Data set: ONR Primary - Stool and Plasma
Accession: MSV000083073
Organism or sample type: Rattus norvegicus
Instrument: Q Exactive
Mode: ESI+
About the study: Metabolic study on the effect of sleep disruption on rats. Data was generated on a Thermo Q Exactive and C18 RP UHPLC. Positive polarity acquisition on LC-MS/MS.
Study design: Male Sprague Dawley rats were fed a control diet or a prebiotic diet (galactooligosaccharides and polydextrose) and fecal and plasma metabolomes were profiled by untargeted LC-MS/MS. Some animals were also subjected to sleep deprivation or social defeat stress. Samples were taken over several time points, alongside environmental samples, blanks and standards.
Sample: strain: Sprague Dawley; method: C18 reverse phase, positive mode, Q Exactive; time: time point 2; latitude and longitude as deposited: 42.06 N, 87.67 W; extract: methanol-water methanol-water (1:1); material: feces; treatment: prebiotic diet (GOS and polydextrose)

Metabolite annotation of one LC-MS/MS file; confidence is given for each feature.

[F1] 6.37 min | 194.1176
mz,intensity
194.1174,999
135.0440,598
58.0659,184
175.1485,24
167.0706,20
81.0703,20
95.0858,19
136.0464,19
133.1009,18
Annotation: The ion is C11H16NO2+. Estimated probability 1.00.
Structure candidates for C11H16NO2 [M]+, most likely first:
(4-carboxyphenyl)methyl-trimethylazanium, C[N+](C)(C)Cc1ccc(C(=O)O)cc1 (0.30)
other (0.70)
Assigned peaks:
194.1174 precursor
135.0440 C8H7O2+ (C3H9N lost)
58.0659 C3H8N+ (C8H8O2 lost)

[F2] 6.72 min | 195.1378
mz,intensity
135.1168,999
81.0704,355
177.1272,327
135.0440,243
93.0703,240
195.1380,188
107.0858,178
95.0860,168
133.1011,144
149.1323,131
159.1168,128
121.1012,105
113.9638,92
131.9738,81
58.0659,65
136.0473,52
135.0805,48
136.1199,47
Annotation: C12H19O2+; most likely C12H18O2 as [M+H]+. No structure assigned. Likely class: Lactones. Estimated probability 0.95.
Assigned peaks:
195.1380 precursor
177.1272 C12H17O+ (H2O lost)
159.1168 C12H15+ (2 H2O lost)
149.1323 C11H17+ (CH2O2 lost)
135.1168 C10H15+ (C2H4O2 lost)
135.0805 C9H11O+ (C3H8O lost)
133.1011 C10H13+ (C2H6O2 lost)
121.1012 C9H13+ (C3H6O2 lost)
107.0858 C8H11+ (C4H8O2 lost)
95.0860 C7H11+ (C5H8O2 lost)
93.0703 C7H9+ (C5H10O2 lost)
81.0704 C6H9+ (C6H10O2 lost)

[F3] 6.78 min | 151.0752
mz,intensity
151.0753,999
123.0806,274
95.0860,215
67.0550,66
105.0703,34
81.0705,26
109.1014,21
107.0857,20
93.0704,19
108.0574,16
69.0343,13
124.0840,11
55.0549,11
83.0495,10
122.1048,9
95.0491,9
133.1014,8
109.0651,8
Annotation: The ion is C9H11O2+. Estimated probability 1.00.
Assigned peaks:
151.0753 precursor
123.0806 C8H11O+ (CO lost)
107.0857 C8H11+ (CO2 lost)
105.0703 C8H9+ (CH2O2 lost)
95.0860 C7H11+ (C2O2 lost)
93.0704 C7H9+ (C2H2O2 lost)
81.0705 C6H9+ (C3H2O2 lost)
69.0343 C4H5O+ (C5H6O lost)
67.0550 C5H7+ (C4H4O2 lost)

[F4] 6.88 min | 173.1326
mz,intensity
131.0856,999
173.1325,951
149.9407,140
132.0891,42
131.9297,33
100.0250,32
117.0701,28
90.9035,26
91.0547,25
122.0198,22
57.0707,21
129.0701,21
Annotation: The ion is C13H17+. Estimated probability 0.97.
Structure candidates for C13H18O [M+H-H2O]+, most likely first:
4-(4-propan-2-ylphenyl)but-3-en-2-ol, CC(O)C=Cc1ccc(C(C)C)cc1 (0.16)
2-methyl-3-(4-propan-2-ylphenyl)prop-2-en-1-ol, CC(=Cc1ccc(C(C)C)cc1)CO (0.05)
other (0.79)
Assigned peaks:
173.1325 precursor
131.0856 C10H11+ (C3H6 lost)

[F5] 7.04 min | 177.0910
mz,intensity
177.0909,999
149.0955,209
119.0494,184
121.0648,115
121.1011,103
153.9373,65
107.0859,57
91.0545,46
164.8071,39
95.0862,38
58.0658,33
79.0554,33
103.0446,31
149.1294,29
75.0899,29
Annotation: The ion is C11H13O2+. Estimated probability 1.00.
Assigned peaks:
177.0909 precursor
149.0955 C10H13O+ (CO lost)
121.1011 C9H13+ (C2O2 lost)
121.0648 C8H9O+ (C3H4O lost)
119.0494 C8H7O+ (C3H6O lost)
107.0859 C8H11+ (C3H2O2 lost)
95.0862 C7H11+ (C4H2O2 lost)
91.0545 C7H7+ (C4H6O2 lost)

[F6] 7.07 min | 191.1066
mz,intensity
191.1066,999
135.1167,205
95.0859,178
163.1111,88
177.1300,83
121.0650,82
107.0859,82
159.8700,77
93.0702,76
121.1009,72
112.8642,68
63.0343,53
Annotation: The ion is C12H15O2+. Estimated probability 0.93.
Structure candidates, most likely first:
O=CC1=CC2CCCC2C2CC12C=O as [M+H]+ (0.17)
2-pent-4-enyl-1,3-benzodioxole, C=CCCCC1Oc2ccccc2O1 as [M+H]+ (0.11)
3,3,4,6-tetramethyl-1-benzofuran-2-one, Cc1cc(C)c2c(c1)OC(=O)C2(C)C as [M+H]+ (0.07)
CC12CCC(C(=CC(=O)O)C1=O)C2(C)C as [M+H-H2O]+ (0.03)
other (0.62)
Assigned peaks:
191.1066 precursor
163.1111 C11H15O+ (CO lost)
135.1167 C10H15+ (C2O2 lost)
121.1009 C9H13+ (C3H2O2 lost)
121.0650 C8H9O+ (C4H6O lost)
107.0859 C8H11+ (C4H4O2 lost)
95.0859 C7H11+ (C5H4O2 lost)
93.0702 C7H9+ (C5H6O2 lost)

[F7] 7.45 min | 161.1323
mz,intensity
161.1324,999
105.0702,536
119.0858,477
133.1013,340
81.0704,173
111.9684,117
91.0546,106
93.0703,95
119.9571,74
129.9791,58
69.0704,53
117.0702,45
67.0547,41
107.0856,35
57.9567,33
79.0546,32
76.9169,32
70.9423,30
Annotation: The ion is C12H17+. Estimated probability 0.99.
Assigned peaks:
161.1324 precursor
133.1013 C10H13+ (C2H4 lost)
119.0858 C9H11+ (C3H6 lost)
117.0702 C9H9+ (C3H8 lost)
107.0856 C8H11+ (C4H6 lost)
105.0702 C8H9+ (C4H8 lost)
93.0703 C7H9+ (C5H8 lost)
91.0546 C7H7+ (C5H10 lost)
81.0704 C6H9+ (C6H8 lost)
79.0546 C6H7+ (C6H10 lost)
69.0704 C5H9+ (C7H8 lost)
67.0547 C5H7+ (C7H10 lost)

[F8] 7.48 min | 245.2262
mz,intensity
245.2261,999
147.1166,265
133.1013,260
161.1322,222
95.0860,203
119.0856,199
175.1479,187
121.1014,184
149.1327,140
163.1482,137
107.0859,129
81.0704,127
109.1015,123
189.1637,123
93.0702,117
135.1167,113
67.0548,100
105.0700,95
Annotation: The ion is C18H29+. Estimated probability 1.00.
Assigned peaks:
245.2261 precursor
189.1637 C14H21+ (C4H8 lost)
175.1479 C13H19+ (C5H10 lost)
163.1482 C12H19+ (C6H10 lost)
161.1322 C12H17+ (C6H12 lost)
149.1327 C11H17+ (C7H12 lost)
147.1166 C11H15+ (C7H14 lost)
135.1167 C10H15+ (C8H14 lost)
133.1013 C10H13+ (C8H16 lost)
121.1014 C9H13+ (C9H16 lost)
119.0856 C9H11+ (C9H18 lost)
109.1015 C8H13+ (C10H16 lost)
107.0859 C8H11+ (C10H18 lost)
105.0700 C8H9+ (C10H20 lost)
95.0860 C7H11+ (C11H18 lost)
93.0702 C7H9+ (C11H20 lost)
81.0704 C6H9+ (C12H20 lost)
67.0548 C5H7+ (C13H22 lost)

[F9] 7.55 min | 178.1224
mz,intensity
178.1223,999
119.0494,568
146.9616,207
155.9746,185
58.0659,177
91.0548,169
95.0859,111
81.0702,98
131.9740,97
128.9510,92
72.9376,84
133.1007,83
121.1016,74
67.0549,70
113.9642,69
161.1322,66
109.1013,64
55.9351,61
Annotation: The ion is C11H16NO+. Estimated probability 1.00.
Structure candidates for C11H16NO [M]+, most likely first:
(2-formylphenyl)methyl-trimethylazanium, C[N+](C)(C)Cc1ccccc1C=O (0.28)
trimethyl(phenacyl)azanium, C[N+](C)(C)CC(=O)c1ccccc1 (0.17)
(3-formylphenyl)methyl-trimethylazanium, C[N+](C)(C)Cc1cccc(C=O)c1 (0.11)
(4-formylphenyl)methyl-trimethylazanium, C[N+](C)(C)Cc1ccc(C=O)cc1 (0.07)
other (0.37)
Assigned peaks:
178.1223 precursor
133.1007 C10H13+ (CH3NO lost)
121.1016 C9H13+ (C2H3NO lost)
119.0494 C8H7O+ (C3H9N lost)
109.1013 C8H13+ (C3H3NO lost)
95.0859 C7H11+ (C4H5NO lost)
91.0548 C7H7+ (C4H9NO lost)
81.0702 C6H9+ (C5H7NO lost)
67.0549 C5H7+ (C6H9NO lost)
58.0659 C3H8N+ (C8H8O lost)

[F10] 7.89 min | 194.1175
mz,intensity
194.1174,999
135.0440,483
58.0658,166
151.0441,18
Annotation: C11H16NO2+; most likely C11H15NO2 as [M+H]+. No structure assigned. Estimated probability 0.94.
Structure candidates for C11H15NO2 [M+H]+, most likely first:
1,3-Benzodioxolylbutanamine, CCC(N)Cc1ccc2c(c1)OCO2 (0.11)
3-[[ethyl(methyl)amino]methyl]benzoic acid, CCN(C)Cc1cccc(C(=O)O)c1 (0.06)
CNC(C)Cc1cccc(C(=O)O)c1 (in silico) (0.05)
other (0.78)
Assigned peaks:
194.1174 precursor
135.0440 C8H7O2+ (C3H9N lost)
58.0658 C3H8N+ (C8H8O2 lost)

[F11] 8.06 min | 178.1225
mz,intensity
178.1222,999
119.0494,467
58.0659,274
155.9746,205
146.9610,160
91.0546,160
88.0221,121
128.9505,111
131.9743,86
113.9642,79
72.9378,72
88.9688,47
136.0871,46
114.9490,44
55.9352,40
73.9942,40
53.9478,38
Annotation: The ion is C11H16NO+. Estimated probability 1.00.
Structure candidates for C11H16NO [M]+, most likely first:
(2-formylphenyl)methyl-trimethylazanium, C[N+](C)(C)Cc1ccccc1C=O (0.28)
trimethyl(phenacyl)azanium, C[N+](C)(C)CC(=O)c1ccccc1 (0.17)
(3-formylphenyl)methyl-trimethylazanium, C[N+](C)(C)Cc1cccc(C=O)c1 (0.11)
(4-formylphenyl)methyl-trimethylazanium, C[N+](C)(C)Cc1ccc(C=O)cc1 (0.07)
other (0.37)
Assigned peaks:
178.1222 precursor
119.0494 C8H7O+ (C3H9N lost)
91.0546 C7H7+ (C4H9NO lost)
58.0659 C3H8N+ (C8H8O lost)

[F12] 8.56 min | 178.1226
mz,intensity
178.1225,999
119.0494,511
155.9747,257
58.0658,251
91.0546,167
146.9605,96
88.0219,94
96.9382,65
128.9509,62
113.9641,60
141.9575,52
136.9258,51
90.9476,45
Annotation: The ion is C11H16NO+. Estimated probability 1.00.
Structure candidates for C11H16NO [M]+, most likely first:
(2-formylphenyl)methyl-trimethylazanium, C[N+](C)(C)Cc1ccccc1C=O (0.28)
trimethyl(phenacyl)azanium, C[N+](C)(C)CC(=O)c1ccccc1 (0.17)
(3-formylphenyl)methyl-trimethylazanium, C[N+](C)(C)Cc1cccc(C=O)c1 (0.11)
(4-formylphenyl)methyl-trimethylazanium, C[N+](C)(C)Cc1ccc(C=O)cc1 (0.07)
other (0.37)
Assigned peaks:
178.1225 precursor
119.0494 C8H7O+ (C3H9N lost)
91.0546 C7H7+ (C4H9NO lost)
58.0658 C3H8N+ (C8H8O lost)

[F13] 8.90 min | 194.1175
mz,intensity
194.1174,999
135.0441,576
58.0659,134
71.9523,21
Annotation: C11H16NO2+; most likely C11H15NO2 as [M+H]+. No structure assigned. Estimated probability 0.93.
Structure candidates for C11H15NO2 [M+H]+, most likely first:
1,3-Benzodioxolylbutanamine, CCC(N)Cc1ccc2c(c1)OCO2 (0.12)
CNC(C)Cc1cccc(C(=O)O)c1 (in silico) (0.07)
3-[[ethyl(methyl)amino]methyl]benzoic acid, CCN(C)Cc1cccc(C(=O)O)c1 (0.05)
other (0.76)
Assigned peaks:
194.1174 precursor
135.0441 C8H7O2+ (C3H9N lost)
58.0659 C3H8N+ (C8H8O2 lost)

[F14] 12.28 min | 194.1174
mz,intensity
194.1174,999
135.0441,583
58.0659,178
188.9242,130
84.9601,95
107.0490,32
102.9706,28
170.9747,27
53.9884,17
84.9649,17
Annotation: The ion is C11H16NO2+. Estimated probability 1.00.
Structure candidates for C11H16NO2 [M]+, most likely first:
(4-carboxyphenyl)methyl-trimethylazanium, C[N+](C)(C)Cc1ccc(C(=O)O)cc1 (0.41)
(3-carboxyphenyl)methyl-trimethylazanium, C[N+](C)(C)Cc1cccc(C(=O)O)c1 (0.05)
other (0.54)
Assigned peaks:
194.1174 precursor
135.0441 C8H7O2+ (C3H9N lost)
107.0490 C7H7O+ (C4H9NO lost)
58.0659 C3H8N+ (C8H8O2 lost)
